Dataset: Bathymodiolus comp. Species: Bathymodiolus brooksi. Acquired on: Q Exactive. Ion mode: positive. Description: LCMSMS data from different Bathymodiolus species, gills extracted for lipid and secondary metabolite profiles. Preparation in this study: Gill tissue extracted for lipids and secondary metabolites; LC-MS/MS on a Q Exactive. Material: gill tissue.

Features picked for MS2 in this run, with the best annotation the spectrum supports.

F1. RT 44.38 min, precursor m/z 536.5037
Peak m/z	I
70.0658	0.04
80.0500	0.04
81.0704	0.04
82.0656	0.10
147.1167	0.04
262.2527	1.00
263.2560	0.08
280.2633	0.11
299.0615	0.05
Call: Likely formula C34H65NO3 ([M+H]+, ion C34H66NO3+). (p = 0.99).
Fragment ions: m/z 70.0658 C4H8N+; m/z 80.0500 C5H6N+; m/z 81.0704 C6H9+; m/z 82.0656 C5H8N+; m/z 147.1167 C11H15+; m/z 262.2527 C18H32N+; m/z 280.2633 C18H34NO+

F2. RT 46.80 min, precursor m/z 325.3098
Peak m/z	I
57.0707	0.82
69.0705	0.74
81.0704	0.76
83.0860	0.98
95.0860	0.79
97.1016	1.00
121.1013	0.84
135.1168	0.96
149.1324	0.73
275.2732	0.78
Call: Composition C21H41O2+; not identified further. (p = 1.00).
Fragment ions: m/z 57.0707 C4H9+; m/z 69.0705 C5H9+; m/z 81.0704 C6H9+; m/z 83.0860 C6H11+; m/z 95.0860 C7H11+; m/z 97.1016 C7H13+; m/z 121.1013 C9H13+; m/z 135.1168 C10H15+ loss of C11H26O2; m/z 149.1324 C11H17+ loss of C10H24O2; m/z 275.2732 C20H35+ loss of CH6O2

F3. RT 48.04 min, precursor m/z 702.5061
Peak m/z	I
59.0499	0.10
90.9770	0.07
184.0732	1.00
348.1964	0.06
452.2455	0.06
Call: Lipid: PC 30:2 (C38H72NO8P, [M+H]+).
Fragment ions: m/z 59.0499 C3H7O+; m/z 184.0732 C5H15NO4P+; m/z 348.1964 C23H26NO2+

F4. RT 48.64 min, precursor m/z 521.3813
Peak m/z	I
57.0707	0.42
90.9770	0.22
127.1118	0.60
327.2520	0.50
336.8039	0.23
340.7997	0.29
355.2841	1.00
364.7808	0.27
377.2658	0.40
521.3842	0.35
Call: Likely formula C29H54O6 ([M+Na]+, ion C29H54NaO6+). Likely class: Glycerolipids. (p = 0.93).
Fragment ions: m/z 57.0707 C4H9+; m/z 127.1118 C8H15O+; m/z 327.2520 C17H36NaO4+ loss of C12H18O2; m/z 355.2841 C21H39O4+ loss of C8H15NaO2; m/z 521.3842 precursor

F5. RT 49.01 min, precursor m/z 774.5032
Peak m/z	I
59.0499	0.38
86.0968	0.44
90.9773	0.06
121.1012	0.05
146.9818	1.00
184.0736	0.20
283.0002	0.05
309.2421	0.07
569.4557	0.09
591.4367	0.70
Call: Likely formula C42H74NO8P ([M+Na]+, ion C42H74NNaO8P+). (p = 0.93).
Fragment ions: m/z 59.0499 C3H7O+; m/z 86.0968 C5H12N+; m/z 121.1012 C9H13+; m/z 146.9818 C2H5NaO4P+; m/z 591.4367 C30H65NaO7P+ loss of C12H9NO

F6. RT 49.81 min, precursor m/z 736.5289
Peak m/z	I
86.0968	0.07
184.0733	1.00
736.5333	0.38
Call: [M+H]+ of PC O-34:6, C42H74NO7P (rule-based lipid annotation). Sum composition; the individual chains are not resolved.
Fragment ions: m/z 86.0968 C5H12N+; m/z 184.0733 C5H15NO4P+; m/z 736.5333 precursor

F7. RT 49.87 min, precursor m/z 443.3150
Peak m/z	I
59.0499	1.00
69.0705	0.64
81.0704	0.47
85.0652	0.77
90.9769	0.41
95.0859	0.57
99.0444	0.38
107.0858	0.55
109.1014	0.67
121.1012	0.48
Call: Composition C28H43O4+; not identified further. (p = 0.99).
Fragment ions: m/z 59.0499 C3H7O+; m/z 69.0705 C5H9+; m/z 81.0704 C6H9+; m/z 85.0652 C5H9O+; m/z 95.0859 C7H11+; m/z 99.0444 C5H7O2+; m/z 107.0858 C8H11+; m/z 109.1014 C8H13+; m/z 121.1012 C9H13+

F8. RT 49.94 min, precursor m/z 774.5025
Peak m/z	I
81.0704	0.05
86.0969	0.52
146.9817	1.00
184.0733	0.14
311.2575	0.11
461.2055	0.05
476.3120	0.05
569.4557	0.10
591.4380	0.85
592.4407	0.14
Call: Likely formula C42H74NO8P ([M+Na]+, ion C42H74NNaO8P+). (p = 0.94).
Fragment ions: m/z 81.0704 C6H9+; m/z 86.0969 C5H12N+; m/z 146.9817 C2H5NaO4P+; m/z 311.2575 C17H36NaO3+; m/z 476.3120 C22H48NNaO6P+; m/z 591.4380 C30H65NaO7P+ loss of C12H9NO

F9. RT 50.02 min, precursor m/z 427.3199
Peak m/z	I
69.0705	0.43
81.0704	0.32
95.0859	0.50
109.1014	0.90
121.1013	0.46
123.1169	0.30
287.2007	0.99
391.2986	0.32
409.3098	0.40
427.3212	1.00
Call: Composition C28H43O3+; not identified further. (p = 1.00).
Fragment ions: m/z 69.0705 C5H9+; m/z 81.0704 C6H9+; m/z 95.0859 C7H11+; m/z 109.1014 C8H13+; m/z 121.1013 C9H13+; m/z 123.1169 C9H15+; m/z 287.2007 C19H27O2+ loss of C9H16O; m/z 427.3212 precursor

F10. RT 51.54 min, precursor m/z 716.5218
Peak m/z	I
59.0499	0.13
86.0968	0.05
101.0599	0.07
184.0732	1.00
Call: Composition C39H75NO8P+; not identified further. Likely class: Glycerophospholipids. (p = 0.97).
Fragment ions: m/z 59.0499 C3H7O+; m/z 86.0968 C5H12N+; m/z 101.0599 C5H9O2+; m/z 184.0732 C5H15NO4P+

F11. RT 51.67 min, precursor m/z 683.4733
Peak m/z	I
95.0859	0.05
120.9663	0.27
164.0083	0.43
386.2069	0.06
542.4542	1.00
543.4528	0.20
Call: Likely formula C35H69N2O7P ([M+Na]+, ion C35H69N2NaO7P+). Likely class: Organic phosphoric acids and derivatives. (p = 0.99).
Fragment ions: m/z 95.0859 C7H11+; m/z 164.0083 C2H8NNaO4P+; m/z 386.2069 C17H34NNaO5P+; m/z 542.4542 C33H61NNaO3+ loss of C2H8NO4P

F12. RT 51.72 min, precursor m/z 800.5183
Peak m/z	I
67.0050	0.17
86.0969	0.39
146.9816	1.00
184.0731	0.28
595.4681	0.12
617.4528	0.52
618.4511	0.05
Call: Likely formula C44H76NO8P ([M+Na]+, ion C44H76NNaO8P+). (p = 0.91).
Fragment ions: m/z 67.0050 C3HNO+•; m/z 86.0969 C5H12N+; m/z 146.9816 C2H5NaO4P+; m/z 617.4528 C32H67NaO7P+ loss of C12H9NO

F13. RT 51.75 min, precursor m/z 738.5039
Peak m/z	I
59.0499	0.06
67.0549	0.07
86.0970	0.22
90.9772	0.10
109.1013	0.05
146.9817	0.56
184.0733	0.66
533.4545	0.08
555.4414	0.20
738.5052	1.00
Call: Composition C39H74NNaO8P+; not identified further. Likely class: Glycerophospholipids. (p = 1.00).
Fragment ions: m/z 59.0499 C3H7O+; m/z 67.0549 C5H7+; m/z 86.0970 C5H12N+; m/z 109.1013 C8H13+; m/z 146.9817 C2H5NaO4P+; m/z 533.4545 C32H62NaO4+; m/z 738.5052 precursor

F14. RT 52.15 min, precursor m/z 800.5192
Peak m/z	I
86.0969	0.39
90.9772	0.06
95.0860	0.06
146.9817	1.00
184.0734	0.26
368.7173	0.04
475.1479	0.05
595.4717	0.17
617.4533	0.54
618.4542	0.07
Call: Likely formula C44H76NO8P ([M+Na]+, ion C44H76NNaO8P+). Likely class: Glycerophospholipids. (p = 0.91).
Fragment ions: m/z 86.0969 C5H12N+; m/z 95.0860 C7H11+; m/z 146.9817 C2H5NaO4P+; m/z 617.4533 C32H67NaO7P+ loss of C12H9NO

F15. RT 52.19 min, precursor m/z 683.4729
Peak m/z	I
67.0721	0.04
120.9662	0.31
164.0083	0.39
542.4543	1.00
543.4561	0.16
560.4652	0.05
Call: Likely formula C35H69N2O7P ([M+Na]+, ion C35H69N2NaO7P+). Likely class: Organic phosphoric acids and derivatives. (p = 0.99).
Fragment ions: m/z 164.0083 C2H8NNaO4P+; m/z 542.4543 C33H61NNaO3+ loss of C2H8NO4P; m/z 560.4652 C33H63NNaO4+ loss of C2H6NO3P

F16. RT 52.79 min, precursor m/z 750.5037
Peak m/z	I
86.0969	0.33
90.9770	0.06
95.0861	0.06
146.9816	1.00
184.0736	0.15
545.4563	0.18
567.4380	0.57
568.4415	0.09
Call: Likely formula C40H74NO8P ([M+Na]+, ion C40H74NNaO8P+). (p = 0.95).
Fragment ions: m/z 86.0969 C5H12N+; m/z 95.0861 C7H11+; m/z 146.9816 C2H5NaO4P+

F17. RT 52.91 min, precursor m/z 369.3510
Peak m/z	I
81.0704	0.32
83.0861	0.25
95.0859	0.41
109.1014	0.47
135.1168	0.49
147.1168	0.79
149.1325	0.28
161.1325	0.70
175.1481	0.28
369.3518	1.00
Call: Composition C27H45+; not identified further. Likely class: Steroids and steroid derivatives. (p = 1.00).
Fragment ions: m/z 81.0704 C6H9+; m/z 83.0861 C6H11+; m/z 95.0859 C7H11+; m/z 109.1014 C8H13+; m/z 135.1168 C10H15+; m/z 147.1168 C11H15+; m/z 149.1325 C11H17+; m/z 161.1325 C12H17+; m/z 175.1481 C13H19+ loss of C14H26; m/z 369.3518 precursor

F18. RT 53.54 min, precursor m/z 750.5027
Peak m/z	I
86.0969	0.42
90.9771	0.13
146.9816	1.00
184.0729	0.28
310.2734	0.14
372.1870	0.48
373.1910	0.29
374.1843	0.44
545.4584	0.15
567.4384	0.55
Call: Lipid PC 32:3 (C40H74NO8P, [M+Na]+); chains and positions are not fixed. (p = 0.93).
Fragment ions: m/z 86.0969 C5H12N+; m/z 146.9816 C2H5NaO4P+; m/z 310.2734 C17H37NNaO2+; m/z 373.1910 C20H31NaO3P+; m/z 545.4584 C35H61O4+

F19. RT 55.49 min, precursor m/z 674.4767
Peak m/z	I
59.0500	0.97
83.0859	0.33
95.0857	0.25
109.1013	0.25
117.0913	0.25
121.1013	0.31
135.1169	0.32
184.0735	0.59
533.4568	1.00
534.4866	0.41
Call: Composition C36H69NO8P+; not identified further. Likely class: Glycerophospholipids. (p = 0.99).
Fragment ions: m/z 59.0500 C3H7O+; m/z 83.0859 C6H11+; m/z 95.0857 C7H11+; m/z 109.1013 C8H13+; m/z 117.0913 C6H13O2+; m/z 121.1013 C9H13+; m/z 135.1169 C10H15+; m/z 184.0735 C5H15NO4P+; m/z 533.4568 C34H61O4+ loss of C2H8NO4P

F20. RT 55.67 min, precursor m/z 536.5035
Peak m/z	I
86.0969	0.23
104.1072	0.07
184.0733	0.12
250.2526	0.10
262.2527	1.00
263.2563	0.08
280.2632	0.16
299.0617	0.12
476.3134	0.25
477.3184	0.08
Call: Likely formula C34H65NO3 ([M+H]+, ion C34H66NO3+). (p = 0.98).
Fragment ions: m/z 86.0969 C5H12N+; m/z 104.1072 C5H14NO+; m/z 262.2527 C18H32N+

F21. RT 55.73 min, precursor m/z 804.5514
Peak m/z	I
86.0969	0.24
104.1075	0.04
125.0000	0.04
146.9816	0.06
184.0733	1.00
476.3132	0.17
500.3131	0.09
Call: Likely formula C46H78NO8P ([M+H]+, ion C46H79NO8P+). (p = 0.95).
Fragment ions: m/z 86.0969 C5H12N+; m/z 104.1075 C5H14NO+; m/z 125.0000 C2H6O4P+; m/z 184.0733 C5H15NO4P+

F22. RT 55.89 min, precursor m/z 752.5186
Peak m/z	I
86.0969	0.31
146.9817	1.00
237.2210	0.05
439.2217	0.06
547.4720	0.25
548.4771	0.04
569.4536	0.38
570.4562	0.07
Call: Composition C40H76NNaO8P+; not identified further. Likely class: Glycerophospholipids. (p = 0.93).
Fragment ions: m/z 86.0969 C5H12N+; m/z 146.9817 C2H5NaO4P+; m/z 237.2210 C16H29O+

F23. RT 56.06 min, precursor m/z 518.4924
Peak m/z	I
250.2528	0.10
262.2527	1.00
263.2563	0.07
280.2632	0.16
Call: Likely formula C34H65NO3 ([M+H-H2O]+, ion C34H64NO2+). Likely class: Sphingolipids. (p = 0.98).
Fragment ions: m/z 250.2528 C17H32N+; m/z 262.2527 C18H32N+

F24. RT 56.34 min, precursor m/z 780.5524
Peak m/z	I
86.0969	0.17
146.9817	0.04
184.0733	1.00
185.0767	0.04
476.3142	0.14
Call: Likely formula C44H78NO8P ([M+H]+, ion C44H79NO8P+). Likely class: Glycerophospholipids. (p = 0.97).
Fragment ions: m/z 86.0969 C5H12N+; m/z 184.0733 C5H15NO4P+; m/z 476.3142 C24H47NO6P+

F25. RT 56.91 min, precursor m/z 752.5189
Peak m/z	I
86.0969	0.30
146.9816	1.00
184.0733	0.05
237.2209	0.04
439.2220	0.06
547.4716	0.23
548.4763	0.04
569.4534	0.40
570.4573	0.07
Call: Composition C40H76NNaO8P+; not identified further. Likely class: Glycerophospholipids. (p = 0.93).
Fragment ions: m/z 86.0969 C5H12N+; m/z 146.9816 C2H5NaO4P+; m/z 439.2220 C21H37NaO6P+; m/z 547.4716 C33H64NaO4+

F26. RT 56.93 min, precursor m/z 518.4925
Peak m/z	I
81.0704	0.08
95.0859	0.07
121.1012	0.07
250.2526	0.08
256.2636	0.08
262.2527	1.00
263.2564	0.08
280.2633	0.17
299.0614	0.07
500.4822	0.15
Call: Likely formula C34H65NO3 ([M+H-H2O]+, ion C34H64NO2+). (p = 0.92).
Fragment ions: m/z 81.0704 C6H9+; m/z 95.0859 C7H11+; m/z 121.1012 C9H13+; m/z 256.2636 C16H34NO+; m/z 262.2527 C18H32N+; m/z 280.2633 C18H34NO+

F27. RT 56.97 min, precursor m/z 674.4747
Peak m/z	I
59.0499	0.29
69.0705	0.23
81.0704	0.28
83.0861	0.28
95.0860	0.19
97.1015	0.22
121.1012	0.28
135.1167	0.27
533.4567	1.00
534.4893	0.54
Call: Composition C36H69NO8P+; not identified further. Likely class: Glycerophospholipids. (p = 0.99).
Fragment ions: m/z 59.0499 C3H7O+; m/z 69.0705 C5H9+; m/z 81.0704 C6H9+; m/z 83.0861 C6H11+; m/z 95.0860 C7H11+; m/z 97.1015 C7H13+; m/z 121.1012 C9H13+; m/z 135.1167 C10H15+; m/z 533.4567 C34H61O4+ loss of C2H8NO4P; m/z 534.4893 C34H64NO3+ loss of C2H5O5P

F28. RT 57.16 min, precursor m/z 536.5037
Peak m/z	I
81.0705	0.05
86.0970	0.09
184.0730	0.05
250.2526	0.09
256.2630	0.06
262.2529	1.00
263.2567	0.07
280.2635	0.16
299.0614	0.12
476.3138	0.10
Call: Likely formula C34H65NO3 ([M+H]+, ion C34H66NO3+). (p = 0.96).
Fragment ions: m/z 81.0705 C6H9+; m/z 86.0970 C5H12N+; m/z 262.2529 C18H32N+; m/z 280.2635 C18H34NO+

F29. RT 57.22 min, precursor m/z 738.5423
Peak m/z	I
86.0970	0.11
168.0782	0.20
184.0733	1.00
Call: Level 3: PC O-34:5 | C42H76NO7P | [M+H]+. Only the total of carbons and double bonds is known.
Fragment ions: m/z 86.0970 C5H12N+; m/z 168.0782 C5H15NO3P+; m/z 184.0733 C5H15NO4P+

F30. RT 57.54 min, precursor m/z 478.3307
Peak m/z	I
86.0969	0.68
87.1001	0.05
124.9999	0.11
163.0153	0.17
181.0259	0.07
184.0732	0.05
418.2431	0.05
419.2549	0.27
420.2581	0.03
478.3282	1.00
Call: Lipid LPC 16:0 (C24H50NO7P, [M+H-H2O]+); chains and positions are not fixed. (p = 0.95).
Fragment ions: m/z 86.0969 C5H12N+; m/z 124.9999 C2H6O4P+; m/z 163.0153 C5H8O4P+; m/z 181.0259 C5H10O5P+; m/z 184.0732 C5H15NO4P+; m/z 478.3282 precursor

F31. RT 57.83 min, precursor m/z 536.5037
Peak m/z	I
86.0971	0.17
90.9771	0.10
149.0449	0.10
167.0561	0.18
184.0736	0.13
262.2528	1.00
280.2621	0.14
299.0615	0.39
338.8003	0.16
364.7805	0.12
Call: Likely formula C34H65NO3 ([M+H]+, ion C34H66NO3+). (p = 0.96).
Fragment ions: m/z 86.0971 C5H12N+; m/z 262.2528 C18H32N+

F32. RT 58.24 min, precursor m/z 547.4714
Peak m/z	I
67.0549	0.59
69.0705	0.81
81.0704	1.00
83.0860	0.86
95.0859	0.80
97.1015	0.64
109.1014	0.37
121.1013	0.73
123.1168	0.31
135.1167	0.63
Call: Composition C35H63O4+; not identified further. Likely class: Glycerolipids. (p = 0.99).
Fragment ions: m/z 67.0549 C5H7+; m/z 69.0705 C5H9+; m/z 81.0704 C6H9+; m/z 83.0860 C6H11+; m/z 95.0859 C7H11+; m/z 97.1015 C7H13+; m/z 109.1014 C8H13+; m/z 121.1013 C9H13+; m/z 123.1168 C9H15+; m/z 135.1167 C10H15+

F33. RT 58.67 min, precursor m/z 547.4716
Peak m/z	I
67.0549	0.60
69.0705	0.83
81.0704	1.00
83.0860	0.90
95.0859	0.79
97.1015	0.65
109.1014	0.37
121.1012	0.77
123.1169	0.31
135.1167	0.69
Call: Likely formula C35H64O5 ([M+H-H2O]+, ion C35H63O4+). Likely class: Glycerolipids. (p = 0.95).
Fragment ions: m/z 67.0549 C5H7+; m/z 69.0705 C5H9+; m/z 81.0704 C6H9+; m/z 83.0860 C6H11+; m/z 95.0859 C7H11+; m/z 97.1015 C7H13+; m/z 109.1014 C8H13+; m/z 121.1012 C9H13+; m/z 123.1169 C9H15+; m/z 135.1167 C10H15+

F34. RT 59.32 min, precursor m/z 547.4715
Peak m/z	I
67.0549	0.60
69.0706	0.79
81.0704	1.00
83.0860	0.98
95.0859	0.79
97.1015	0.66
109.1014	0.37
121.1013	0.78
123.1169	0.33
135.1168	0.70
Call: Composition C35H63O4+; not identified further. (p = 0.99).
Fragment ions: m/z 67.0549 C5H7+; m/z 69.0706 C5H9+; m/z 81.0704 C6H9+; m/z 83.0860 C6H11+; m/z 95.0859 C7H11+; m/z 97.1015 C7H13+; m/z 109.1014 C8H13+; m/z 121.1013 C9H13+; m/z 123.1169 C9H15+; m/z 135.1168 C10H15+

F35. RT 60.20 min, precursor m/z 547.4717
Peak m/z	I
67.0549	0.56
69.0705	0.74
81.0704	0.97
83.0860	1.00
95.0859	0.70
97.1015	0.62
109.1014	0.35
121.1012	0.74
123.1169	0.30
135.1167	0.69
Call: Likely formula C35H64O5 ([M+H-H2O]+, ion C35H63O4+). Likely class: Glycerolipids. (p = 0.95).
Fragment ions: m/z 67.0549 C5H7+; m/z 69.0705 C5H9+; m/z 81.0704 C6H9+; m/z 83.0860 C6H11+; m/z 95.0859 C7H11+; m/z 97.1015 C7H13+; m/z 109.1014 C8H13+; m/z 121.1012 C9H13+; m/z 123.1169 C9H15+; m/z 135.1167 C10H15+

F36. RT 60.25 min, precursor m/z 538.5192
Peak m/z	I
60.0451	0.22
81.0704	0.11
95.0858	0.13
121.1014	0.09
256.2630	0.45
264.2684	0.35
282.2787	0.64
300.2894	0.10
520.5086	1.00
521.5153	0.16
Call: Fragments are those of a ceramide. Mass fits Cer 18:1;O2/16:0, C34H67NO3, as [M+H]+. Double-bond positions are not determined.
Fragment ions: m/z 60.0451 C2H6NO+; m/z 81.0704 C6H9+; m/z 95.0858 C7H11+; m/z 121.1014 C9H13+; m/z 264.2684 C18H34N+; m/z 520.5086 C34H66NO2+ loss of H2O

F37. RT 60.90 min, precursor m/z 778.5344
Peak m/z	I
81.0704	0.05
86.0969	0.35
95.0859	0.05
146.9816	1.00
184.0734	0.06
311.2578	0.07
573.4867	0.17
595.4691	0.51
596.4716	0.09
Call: Likely formula C42H78NO8P ([M+Na]+, ion C42H78NNaO8P+). (p = 0.94).
Fragment ions: m/z 81.0704 C6H9+; m/z 86.0969 C5H12N+; m/z 95.0859 C7H11+; m/z 146.9816 C2H5NaO4P+; m/z 573.4867 C35H66NaO4+

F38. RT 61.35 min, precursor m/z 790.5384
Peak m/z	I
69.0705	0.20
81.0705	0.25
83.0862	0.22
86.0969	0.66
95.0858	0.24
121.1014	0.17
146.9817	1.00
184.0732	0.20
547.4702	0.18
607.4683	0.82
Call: Likely formula C43H78NO8P ([M+Na]+, ion C43H78NNaO8P+). (p = 0.90).
Fragment ions: m/z 69.0705 C5H9+; m/z 81.0705 C6H9+; m/z 83.0862 C6H11+; m/z 86.0969 C5H12N+; m/z 95.0858 C7H11+; m/z 121.1014 C9H13+; m/z 146.9817 C2H5NaO4P+; m/z 547.4702 C33H64NaO4+
